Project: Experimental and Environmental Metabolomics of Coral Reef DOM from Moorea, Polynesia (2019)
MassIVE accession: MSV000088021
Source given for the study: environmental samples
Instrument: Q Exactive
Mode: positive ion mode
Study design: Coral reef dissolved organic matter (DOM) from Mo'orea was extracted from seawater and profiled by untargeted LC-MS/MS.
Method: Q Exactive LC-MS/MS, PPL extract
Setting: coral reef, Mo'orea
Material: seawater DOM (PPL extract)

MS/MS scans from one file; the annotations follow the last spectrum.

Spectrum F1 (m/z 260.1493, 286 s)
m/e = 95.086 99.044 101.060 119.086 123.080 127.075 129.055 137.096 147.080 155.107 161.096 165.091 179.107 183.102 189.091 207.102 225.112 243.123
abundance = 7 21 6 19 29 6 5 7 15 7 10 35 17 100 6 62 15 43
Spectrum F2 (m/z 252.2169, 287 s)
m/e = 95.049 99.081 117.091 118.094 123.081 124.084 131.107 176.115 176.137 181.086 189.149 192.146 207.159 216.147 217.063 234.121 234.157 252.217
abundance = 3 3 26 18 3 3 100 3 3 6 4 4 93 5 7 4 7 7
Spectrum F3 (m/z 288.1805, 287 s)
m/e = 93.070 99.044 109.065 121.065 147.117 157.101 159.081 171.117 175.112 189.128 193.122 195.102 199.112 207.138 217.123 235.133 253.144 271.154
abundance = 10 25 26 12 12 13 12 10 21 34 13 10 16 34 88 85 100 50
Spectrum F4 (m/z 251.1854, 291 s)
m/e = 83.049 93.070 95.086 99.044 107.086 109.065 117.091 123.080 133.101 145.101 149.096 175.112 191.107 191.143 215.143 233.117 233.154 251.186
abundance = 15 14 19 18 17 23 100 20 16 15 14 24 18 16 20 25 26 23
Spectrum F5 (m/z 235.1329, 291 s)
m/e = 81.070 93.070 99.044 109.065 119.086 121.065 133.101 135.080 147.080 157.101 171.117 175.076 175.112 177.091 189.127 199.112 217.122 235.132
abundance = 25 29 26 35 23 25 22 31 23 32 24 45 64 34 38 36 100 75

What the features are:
F1 (260.1493): Likely formula C12H18O5 ([M+NH4]+, ion C12H22NO5+).
Fragment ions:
  95.086 C7H11+ loss of C5H11NO5
  99.044 C5H7O2+ loss of C7H15NO3
  101.060 C5H9O2+ loss of C7H13NO3
  119.086 C9H11+ loss of C3H11NO5
  127.075 C7H11O2+ loss of C5H11NO3
  129.055 C6H9O3+ loss of C6H13NO2
  137.096 C9H13O+ loss of C3H9NO4
  147.080 C10H11O+ loss of C2H11NO4
  155.107 C9H15O2+ loss of C3H7NO3
  161.096 C11H13O+ loss of CH9NO4
  165.091 C10H13O2+ loss of C2H9NO3
  179.107 C11H15O2+ loss of CH7NO3
  183.102 C10H15O3+ loss of C2H7NO2
  189.091 C12H13O2+ loss of H9NO3
  207.102 C12H15O3+ loss of 2 H2O + NH3
  225.112 C12H17O4+ loss of H2O + NH3
  243.123 C12H19O5+ loss of NH3
Structure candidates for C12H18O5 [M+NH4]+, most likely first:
  O=C(O)CC1CCC2OC3CC2(CCC3O)O1 0.09
  8-hydroxy-2,7-dimethyldeca-2,4-dienedioic acid, CC(=CC=CCC(C)C(O)CC(=O)O)C(=O)O 0.04
  something else 0.87
F2 (252.2169): Likely formula C12H26O4 ([M+NH4]+, ion C12H30NO4+). Class: Organooxygen compounds.
Fragment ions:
  117.091 C6H13O2+ loss of C6H17NO2
  131.107 C7H15O2+ loss of C5H15NO2
  207.159 C10H23O4+ loss of C2H7N
  252.217 precursor
F3 (288.1805): Likely formula C14H22O5 ([M+NH4]+, ion C14H26NO5+).
Fragment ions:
  93.070 C7H9+ loss of C7H17NO5
  99.044 C5H7O2+ loss of C9H19NO3
  109.065 C7H9O+ loss of C7H17NO4
  121.065 C8H9O+ loss of C6H17NO4
  147.117 C11H15+ loss of C3H11NO5
  157.101 C12H13+ loss of C2H13NO5
  159.081 C11H11O+ loss of C3H15NO4
  171.117 C13H15+ loss of CH11NO5
  175.112 C12H15O+ loss of C2H11NO4
  189.128 C13H17O+ loss of CH9NO4
  193.122 C12H17O2+ loss of C2H9NO3
  195.102 C11H15O3+ loss of C3H11NO2
  199.112 C14H15O+ loss of H11NO4
  207.138 C13H19O2+ loss of CH7NO3
  217.123 C14H17O2+ loss of H9NO3
  235.133 C14H19O3+ loss of 2 H2O + NH3
  253.144 C14H21O4+ loss of H2O + NH3
  271.154 C14H23O5+ loss of NH3
F4 (251.1854): Likely formula C12H26O5 ([M+H]+, ion C12H27O5+).
Fragment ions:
  83.049 C5H7O+ loss of C7H20O4
  93.070 C7H9+ loss of C5H18O5
  95.086 C7H11+ loss of C5H16O5
  99.044 C5H7O2+ loss of C7H20O3
  107.086 C8H11+ loss of C4H16O5
  109.065 C7H9O+ loss of C5H18O4
  117.091 C6H13O2+ loss of C6H14O3
  149.096 C10H13O+ loss of C2H14O4
  251.186 precursor
F5 (235.1329): Ion formula C14H19O3+; adduct and structure open.
Fragment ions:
  81.070 C6H9+ loss of C8H10O3
  93.070 C7H9+ loss of C7H10O3
  99.044 C5H7O2+ loss of C9H12O
  109.065 C7H9O+ loss of C7H10O2
  119.086 C9H11+ loss of C5H8O3
  121.065 C8H9O+ loss of C6H10O2
  135.080 C9H11O+ loss of C5H8O2
  147.080 C10H11O+ loss of C4H8O2
  157.101 C12H13+ loss of C2H6O3
  171.117 C13H15+ loss of CH2O2 + H2O
  175.076 C11H11O2+ loss of C3H8O
  175.112 C12H15O+ loss of C2H4O2
  177.091 C11H13O2+ loss of C3H6O
  189.127 C13H17O+ loss of CH2O2
  199.112 C14H15O+ loss of 2 H2O
  217.122 C14H17O2+ loss of H2O
  235.132 precursor
